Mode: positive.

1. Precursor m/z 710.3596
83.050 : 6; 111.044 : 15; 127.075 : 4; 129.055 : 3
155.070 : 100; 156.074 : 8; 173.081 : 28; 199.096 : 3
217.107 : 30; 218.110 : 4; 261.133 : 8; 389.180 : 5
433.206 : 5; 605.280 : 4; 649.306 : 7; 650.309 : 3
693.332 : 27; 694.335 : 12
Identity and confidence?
C32H56NO16+; most likely C32H52O16 as [M+NH4]+. No structure assigned. Likely class: Carboxylic acids and derivatives. Confidence 0.96. Eluted at 5.0 min.
Peak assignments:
- m/z 693.332 C32H53O16+ (loss of NH3)
- m/z 649.306 C30H49O15+ (loss of C2H7NO)
- m/z 605.280 C28H45O14+
- m/z 433.206 C20H33O10+
- m/z 389.180 C18H29O9+
- m/z 261.133 C12H21O6+
- m/z 217.107 C10H17O5+
- m/z 173.081 C8H13O4+
- m/z 111.044 C6H7O2+
- m/z 83.050 C5H7O+

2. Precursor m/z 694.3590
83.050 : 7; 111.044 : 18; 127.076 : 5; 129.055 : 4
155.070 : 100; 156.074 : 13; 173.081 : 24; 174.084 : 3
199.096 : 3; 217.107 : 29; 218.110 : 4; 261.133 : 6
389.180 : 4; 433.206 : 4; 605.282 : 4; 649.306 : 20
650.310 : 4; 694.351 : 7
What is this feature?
Unassigned. Eluted at 5.0 min.

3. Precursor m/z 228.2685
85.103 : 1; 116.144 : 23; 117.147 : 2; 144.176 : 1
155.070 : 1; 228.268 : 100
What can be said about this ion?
Ion formula C15H34N+; adduct and structure open. Likely class: Organonitrogen compounds. Confidence 0.98. Eluted at 5.0 min.
Peak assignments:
- m/z 228.268 C15H34N+ (precursor)
- m/z 116.144 C7H18N+

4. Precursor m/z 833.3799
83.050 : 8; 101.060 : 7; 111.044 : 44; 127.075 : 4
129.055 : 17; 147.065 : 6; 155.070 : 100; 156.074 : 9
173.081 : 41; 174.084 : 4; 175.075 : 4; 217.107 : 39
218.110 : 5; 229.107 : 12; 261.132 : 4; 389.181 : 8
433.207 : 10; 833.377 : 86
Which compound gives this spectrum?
No confident match or formula. Eluted at 5.1 min.

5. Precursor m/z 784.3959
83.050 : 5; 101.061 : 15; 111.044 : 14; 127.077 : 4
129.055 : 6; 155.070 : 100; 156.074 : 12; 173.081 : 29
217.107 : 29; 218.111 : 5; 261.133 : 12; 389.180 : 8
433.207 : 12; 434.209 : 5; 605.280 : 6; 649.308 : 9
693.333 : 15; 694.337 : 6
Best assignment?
Unassigned. Eluted at 5.1 min.

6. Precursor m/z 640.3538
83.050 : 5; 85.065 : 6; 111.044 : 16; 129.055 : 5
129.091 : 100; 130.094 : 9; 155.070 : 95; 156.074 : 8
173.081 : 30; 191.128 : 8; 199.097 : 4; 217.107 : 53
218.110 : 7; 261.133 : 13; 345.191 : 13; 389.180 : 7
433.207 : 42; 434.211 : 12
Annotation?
C29H54NO14+; most likely C29H50O14 as [M+NH4]+. No structure assigned. Confidence 0.90. Eluted at 5.1 min.
Peak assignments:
- m/z 433.207 C20H33O10+
- m/z 389.180 C18H29O9+
- m/z 345.191 C17H29O7+
- m/z 261.133 C12H21O6+
- m/z 217.107 C10H17O5+
- m/z 191.128 C9H19O4+
- m/z 173.081 C8H13O4+
- m/z 129.091 C7H13O2+
- m/z 129.055 C6H9O3+
- m/z 111.044 C6H7O2+
- m/z 85.065 C5H9O+
- m/z 83.050 C5H7O+

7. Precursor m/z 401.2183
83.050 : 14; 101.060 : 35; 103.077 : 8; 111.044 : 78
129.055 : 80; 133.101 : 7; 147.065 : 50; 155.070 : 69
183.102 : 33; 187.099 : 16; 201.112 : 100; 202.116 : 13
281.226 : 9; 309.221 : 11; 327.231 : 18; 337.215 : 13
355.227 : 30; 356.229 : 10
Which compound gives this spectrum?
Ion formula C20H33O8+; adduct and structure open. Confidence 0.96. Eluted at 5.2 min.
Peak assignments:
- m/z 201.112 C10H17O4+
- m/z 183.102 C10H15O3+
- m/z 147.065 C6H11O4+
- m/z 133.101 C10H13+
- m/z 129.055 C6H9O3+
- m/z 111.044 C6H7O2+
- m/z 101.060 C5H9O2+
- m/z 83.050 C5H7O+

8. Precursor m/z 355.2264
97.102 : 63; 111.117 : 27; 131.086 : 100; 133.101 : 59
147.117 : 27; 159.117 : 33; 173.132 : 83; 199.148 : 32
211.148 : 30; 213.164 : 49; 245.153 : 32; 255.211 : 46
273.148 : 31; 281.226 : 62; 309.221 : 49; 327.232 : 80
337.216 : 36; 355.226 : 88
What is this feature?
Ion formula C23H31O3+; adduct and structure open. Confidence 0.99. Eluted at 5.2 min.
Peak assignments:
- m/z 355.226 C23H31O3+ (precursor)
- m/z 337.216 C23H29O2+ (loss of H2O)
- m/z 327.232 C22H31O2+ (loss of CO)
- m/z 309.221 C22H29O+ (loss of CH2O2)
- m/z 281.226 C21H29+ (loss of C2H2O3)
- m/z 273.148 C17H21O3+ (loss of C6H10)
- m/z 255.211 C19H27+
- m/z 245.153 C16H21O2+
- m/z 213.164 C16H21+
- m/z 211.148 C16H19+
- m/z 199.148 C15H19+
- m/z 173.132 C13H17+
- m/z 159.117 C12H15+
- m/z 147.117 C11H15+
- m/z 133.101 C10H13+
- m/z 131.086 C10H11+
- m/z 111.117 C8H15+
- m/z 97.102 C7H13+

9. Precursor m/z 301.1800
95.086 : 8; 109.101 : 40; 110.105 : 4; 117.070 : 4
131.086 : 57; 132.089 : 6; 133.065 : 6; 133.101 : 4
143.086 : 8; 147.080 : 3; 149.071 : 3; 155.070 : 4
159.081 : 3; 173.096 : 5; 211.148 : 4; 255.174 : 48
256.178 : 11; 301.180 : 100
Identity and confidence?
Ion formula C19H25O3+; adduct and structure open. Likely class: Prenol lipids. Confidence 1.00. Eluted at 5.2 min.
Peak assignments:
- m/z 301.180 C19H25O3+ (precursor)
- m/z 255.174 C18H23O+ (loss of CH2O2)
- m/z 211.148 C16H19+ (loss of C3H6O3)
- m/z 173.096 C12H13O+
- m/z 159.081 C11H11O+
- m/z 147.080 C10H11O+
- m/z 143.086 C11H11+
- m/z 133.101 C10H13+
- m/z 133.065 C9H9O+
- m/z 131.086 C10H11+
- m/z 117.070 C9H9+
- m/z 109.101 C8H13+
- m/z 95.086 C7H11+

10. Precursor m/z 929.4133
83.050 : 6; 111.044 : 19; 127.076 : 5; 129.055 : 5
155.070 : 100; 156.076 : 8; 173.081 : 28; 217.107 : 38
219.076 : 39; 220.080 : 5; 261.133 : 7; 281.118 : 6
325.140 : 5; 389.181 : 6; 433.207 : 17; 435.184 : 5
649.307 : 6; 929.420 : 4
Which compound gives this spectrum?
No confident match or formula. Eluted at 5.3 min.

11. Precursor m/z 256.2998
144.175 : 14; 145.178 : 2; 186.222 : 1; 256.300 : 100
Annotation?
Ion formula C17H38N+; adduct and structure open. Confidence 1.00. Eluted at 5.3 min.
Peak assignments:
- m/z 256.300 C17H38N+ (precursor)
- m/z 186.222 C12H28N+ (loss of C5H10)
- m/z 144.175 C9H22N+

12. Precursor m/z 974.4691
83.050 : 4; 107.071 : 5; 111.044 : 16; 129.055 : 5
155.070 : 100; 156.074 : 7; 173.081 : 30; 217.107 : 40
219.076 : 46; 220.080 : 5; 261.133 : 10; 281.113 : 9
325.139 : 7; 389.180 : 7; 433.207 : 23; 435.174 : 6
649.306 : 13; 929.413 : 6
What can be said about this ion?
No annotation. Eluted at 5.4 min.

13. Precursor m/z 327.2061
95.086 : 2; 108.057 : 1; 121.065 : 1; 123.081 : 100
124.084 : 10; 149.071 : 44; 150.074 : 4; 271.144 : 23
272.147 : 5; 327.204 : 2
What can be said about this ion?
C20H27N2O2+; most likely C20H26N2O2 as [M+H]+. No structure assigned. Likely class: Benzene and substituted derivatives. Confidence 0.97. Eluted at 5.4 min.
Peak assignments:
- m/z 327.204 C20H27N2O2+ (precursor)
- m/z 271.144 C16H19N2O2+ (loss of C4H8)
- m/z 149.071 C8H9N2O+
- m/z 123.081 C8H11O+

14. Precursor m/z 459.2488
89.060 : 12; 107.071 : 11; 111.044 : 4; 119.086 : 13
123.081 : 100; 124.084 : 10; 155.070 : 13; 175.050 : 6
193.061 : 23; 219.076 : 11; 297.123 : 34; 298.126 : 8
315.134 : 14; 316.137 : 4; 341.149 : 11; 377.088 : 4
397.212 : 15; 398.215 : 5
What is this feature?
C25H35N2O6+; most likely C25H34N2O6 as [M+H]+. No structure assigned. Confidence 0.92. Eluted at 5.4 min.
Peak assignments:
- m/z 397.212 C23H29N2O4+ (loss of C2H6O2)
- m/z 341.149 C19H21N2O4+
- m/z 315.134 C17H19N2O4+
- m/z 297.123 C17H17N2O3+
- m/z 219.076 C11H11N2O3+
- m/z 193.061 C9H9N2O3+
- m/z 175.050 C9H7N2O2+
- m/z 123.081 C8H11O+
- m/z 119.086 C9H11+
- m/z 111.044 C6H7O2+
- m/z 107.071 C4H11O3+

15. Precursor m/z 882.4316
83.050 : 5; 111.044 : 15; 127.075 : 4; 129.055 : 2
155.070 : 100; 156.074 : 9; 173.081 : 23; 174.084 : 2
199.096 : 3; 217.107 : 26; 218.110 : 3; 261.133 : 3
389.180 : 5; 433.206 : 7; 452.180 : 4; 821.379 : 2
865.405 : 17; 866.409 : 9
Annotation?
C40H68NO20+; most likely C40H64O20 as [M+NH4]+. No structure assigned. Confidence 0.92. Eluted at 5.4 min.
Peak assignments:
- m/z 866.409 C39H64NO20+ (loss of CH4)
- m/z 865.405 C40H65O20+ (loss of NH3)
- m/z 452.180 C18H30NO12+
- m/z 433.206 C20H33O10+
- m/z 389.180 C18H29O9+
- m/z 217.107 C10H17O5+
- m/z 173.081 C8H13O4+
- m/z 111.044 C6H7O2+
- m/z 83.050 C5H7O+

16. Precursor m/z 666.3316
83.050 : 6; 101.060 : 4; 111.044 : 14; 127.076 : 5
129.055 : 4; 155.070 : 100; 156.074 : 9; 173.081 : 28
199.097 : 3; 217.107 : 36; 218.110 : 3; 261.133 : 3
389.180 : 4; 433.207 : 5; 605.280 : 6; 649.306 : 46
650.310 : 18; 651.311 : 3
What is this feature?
C30H52NO15+; most likely C30H48O15 as [M+NH4]+. No structure assigned. Likely class: Carboxylic acids and derivatives. Confidence 0.96. Eluted at 5.5 min.
Chance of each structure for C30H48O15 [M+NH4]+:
- O=C1CCCCC(=O)OCCOCCOC(=O)CCCCC(=O)OCCOCCOC(=O)CCCCC(=O)OCCOCCO1 (in silico): 21%
- not listed: 79%
Peak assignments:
- m/z 649.306 C30H49O15+ (loss of NH3)
- m/z 605.280 C28H45O14+ (loss of C2H7NO)
- m/z 433.207 C20H33O10+
- m/z 389.180 C18H29O9+
- m/z 217.107 C10H17O5+
- m/z 173.081 C8H13O4+
- m/z 127.076 C7H11O2+
- m/z 111.044 C6H7O2+
- m/z 83.050 C5H7O+

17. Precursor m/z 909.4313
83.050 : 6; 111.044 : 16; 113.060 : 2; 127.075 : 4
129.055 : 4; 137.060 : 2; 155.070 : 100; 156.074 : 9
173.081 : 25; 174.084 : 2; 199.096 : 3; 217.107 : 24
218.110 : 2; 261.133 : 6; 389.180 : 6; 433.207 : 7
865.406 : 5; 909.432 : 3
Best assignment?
Not annotated. Eluted at 5.5 min.

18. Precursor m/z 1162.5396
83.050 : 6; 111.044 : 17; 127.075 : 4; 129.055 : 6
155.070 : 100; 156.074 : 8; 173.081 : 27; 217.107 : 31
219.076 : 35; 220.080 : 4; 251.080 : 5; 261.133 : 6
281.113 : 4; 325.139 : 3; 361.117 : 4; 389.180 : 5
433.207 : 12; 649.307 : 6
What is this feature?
No confident match or formula. Eluted at 5.7 min.

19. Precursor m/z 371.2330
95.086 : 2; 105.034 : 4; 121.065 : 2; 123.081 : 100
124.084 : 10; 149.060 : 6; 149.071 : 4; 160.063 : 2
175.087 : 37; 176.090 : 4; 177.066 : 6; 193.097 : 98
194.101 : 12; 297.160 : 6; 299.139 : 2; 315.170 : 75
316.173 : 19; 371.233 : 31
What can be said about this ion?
C22H31N2O3+; most likely C22H30N2O3 as [M+H]+. No structure assigned. Confidence 0.90. Eluted at 5.7 min.
Peak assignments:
- m/z 371.233 C22H31N2O3+ (precursor)
- m/z 315.170 C18H23N2O3+ (loss of C4H8)
- m/z 297.160 C18H21N2O2+ (loss of C4H10O)
- m/z 193.097 C10H13N2O2+
- m/z 177.066 C9H9N2O2+
- m/z 175.087 C10H11N2O+
- m/z 149.060 C9H9O2+
- m/z 123.081 C8H11O+
- m/z 105.034 C7H5O+

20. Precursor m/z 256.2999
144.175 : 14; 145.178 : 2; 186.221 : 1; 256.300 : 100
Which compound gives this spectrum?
Ion formula C17H38N+; adduct and structure open. Likely class: Organonitrogen compounds. Confidence 1.00. Eluted at 5.7 min.
Peak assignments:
- m/z 256.300 C17H38N+ (precursor)
- m/z 186.221 C12H28N+ (loss of C5H10)
- m/z 144.175 C9H22N+

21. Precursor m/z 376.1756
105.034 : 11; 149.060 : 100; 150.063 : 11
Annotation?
Best structure, with high confidence: Triethylene glycol dibenzoate, O=C(OCCOCCOCCOC(=O)c1ccccc1)c1ccccc1 (C20H22O6, [M+NH4]+). Likely class: Benzene and substituted derivatives. Confidence 0.97. Eluted at 5.7 min.
Chance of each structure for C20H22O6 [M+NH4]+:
- Triethylene glycol dibenzoate, O=C(OCCOCCOCCOC(=O)c1ccccc1)c1ccccc1: 97%
- not listed: 3%
Peak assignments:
- m/z 149.060 C9H9O2+
- m/z 105.034 C7H5O+ benzoyl

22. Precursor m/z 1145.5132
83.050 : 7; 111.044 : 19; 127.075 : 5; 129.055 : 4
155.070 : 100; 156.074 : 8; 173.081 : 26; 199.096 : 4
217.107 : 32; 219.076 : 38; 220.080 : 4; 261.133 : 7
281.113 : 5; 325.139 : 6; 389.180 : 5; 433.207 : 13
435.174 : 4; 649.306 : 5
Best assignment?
Not annotated. Eluted at 5.8 min.

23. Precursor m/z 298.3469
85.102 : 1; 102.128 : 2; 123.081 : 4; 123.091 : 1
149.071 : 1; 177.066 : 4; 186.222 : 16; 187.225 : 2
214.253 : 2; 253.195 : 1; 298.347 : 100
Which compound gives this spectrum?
Ion formula C20H44N+; adduct and structure open. Confidence 0.97. Eluted at 5.8 min.
Peak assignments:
- m/z 298.347 C20H44N+ (precursor)
- m/z 214.253 C14H32N+ (loss of C6H12)
- m/z 186.222 C12H28N+
- m/z 102.128 C6H16N+
- m/z 85.102 C6H13+

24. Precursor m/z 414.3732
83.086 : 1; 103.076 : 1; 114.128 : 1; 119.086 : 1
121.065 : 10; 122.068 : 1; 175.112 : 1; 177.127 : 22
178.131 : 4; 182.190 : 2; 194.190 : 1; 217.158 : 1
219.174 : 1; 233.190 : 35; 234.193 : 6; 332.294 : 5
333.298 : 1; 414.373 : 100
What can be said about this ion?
C28H48NO+; most likely C28H47NO as [M+H]+. No structure assigned. Confidence 0.97. Eluted at 5.9 min.
Chance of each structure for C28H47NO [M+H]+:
- CC(C)(C)c1cc(CCN(C2CCCCC2)C2CCCCC2)cc(C(C)(C)C)c1O (in silico): 20%
- not listed: 80%
Peak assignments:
- m/z 414.373 C28H48NO+ (precursor)
- m/z 332.294 C22H38NO+ (loss of C6H10)
- m/z 233.190 C16H25O+
- m/z 182.190 C12H24N+
- m/z 177.127 C12H17O+
- m/z 121.065 C8H9O+

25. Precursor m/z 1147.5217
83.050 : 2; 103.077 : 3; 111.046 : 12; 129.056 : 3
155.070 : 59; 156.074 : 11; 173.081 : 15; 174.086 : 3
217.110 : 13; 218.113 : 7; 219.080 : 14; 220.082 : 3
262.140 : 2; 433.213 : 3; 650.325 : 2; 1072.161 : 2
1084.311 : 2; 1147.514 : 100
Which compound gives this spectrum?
Unknown. Eluted at 5.9 min.

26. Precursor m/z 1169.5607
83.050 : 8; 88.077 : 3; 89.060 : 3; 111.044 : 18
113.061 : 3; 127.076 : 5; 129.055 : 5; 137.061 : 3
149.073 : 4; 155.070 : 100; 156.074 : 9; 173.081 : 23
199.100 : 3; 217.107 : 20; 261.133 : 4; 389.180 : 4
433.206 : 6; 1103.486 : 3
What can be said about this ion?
No annotation. Eluted at 5.9 min.

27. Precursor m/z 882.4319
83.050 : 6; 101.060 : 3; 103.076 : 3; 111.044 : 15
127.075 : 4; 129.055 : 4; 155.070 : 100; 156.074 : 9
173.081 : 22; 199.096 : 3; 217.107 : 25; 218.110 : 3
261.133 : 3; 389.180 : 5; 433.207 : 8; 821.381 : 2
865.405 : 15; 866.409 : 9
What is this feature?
C40H68NO20+; most likely C40H64O20 as [M+NH4]+. No structure assigned. Confidence 0.92. Eluted at 5.9 min.
Peak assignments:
- m/z 865.405 C40H65O20+ (loss of NH3)
- m/z 433.207 C20H33O10+
- m/z 389.180 C18H29O9+
- m/z 217.107 C10H17O5+
- m/z 173.081 C8H13O4+
- m/z 127.075 C7H11O2+
- m/z 111.044 C6H7O2+
- m/z 83.050 C5H7O+

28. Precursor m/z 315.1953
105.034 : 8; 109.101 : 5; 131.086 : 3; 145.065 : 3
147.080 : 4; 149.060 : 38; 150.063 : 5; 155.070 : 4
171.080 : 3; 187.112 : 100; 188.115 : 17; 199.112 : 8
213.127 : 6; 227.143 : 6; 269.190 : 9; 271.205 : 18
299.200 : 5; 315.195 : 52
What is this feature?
Formula C20H26O3, ion [M+H]+. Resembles 1,4a-dimethyl-9-oxo-7-propan-2-yl-3,4,10,10a-tetrahydro-2H-phenanthrene-1-carboxylic acid (CC(C)c1ccc2c(c1)C(=O)CC1C(C)(C(=O)O)CCCC21C) but not peak for peak; possibly an isomer. Compound class: Lipids and lipid-like molecules > Prenol lipids. Eluted at 6.0 min.
Peak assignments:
- m/z 315.195 C20H27O3+ (precursor)
- m/z 271.205 C19H27O+ (loss of CO2)
- m/z 269.190 C19H25O+ (loss of CH2O2)
- m/z 227.143 C16H19O+ (loss of C4H8O2)
- m/z 213.127 C15H17O+
- m/z 199.112 C14H15O+
- m/z 187.112 C13H15O+
- m/z 171.080 C12H11O+
- m/z 147.080 C10H11O+
- m/z 145.065 C10H9O+
- m/z 131.086 C10H11+

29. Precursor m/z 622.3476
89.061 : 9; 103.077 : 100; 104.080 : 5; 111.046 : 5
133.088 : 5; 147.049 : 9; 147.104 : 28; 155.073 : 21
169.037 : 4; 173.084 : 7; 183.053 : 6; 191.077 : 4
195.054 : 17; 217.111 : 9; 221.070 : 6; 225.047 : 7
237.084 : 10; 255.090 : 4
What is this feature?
Not annotated. Eluted at 6.0 min.

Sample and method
Species: Homo sapiens
Acquired on: Q Exactive
Study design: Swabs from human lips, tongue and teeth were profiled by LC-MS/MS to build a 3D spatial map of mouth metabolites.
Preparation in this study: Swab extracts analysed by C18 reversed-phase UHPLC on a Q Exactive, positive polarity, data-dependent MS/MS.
Material: mouth swab
Method: C18 RP-UHPLC, Q Exactive, positive mode
Title: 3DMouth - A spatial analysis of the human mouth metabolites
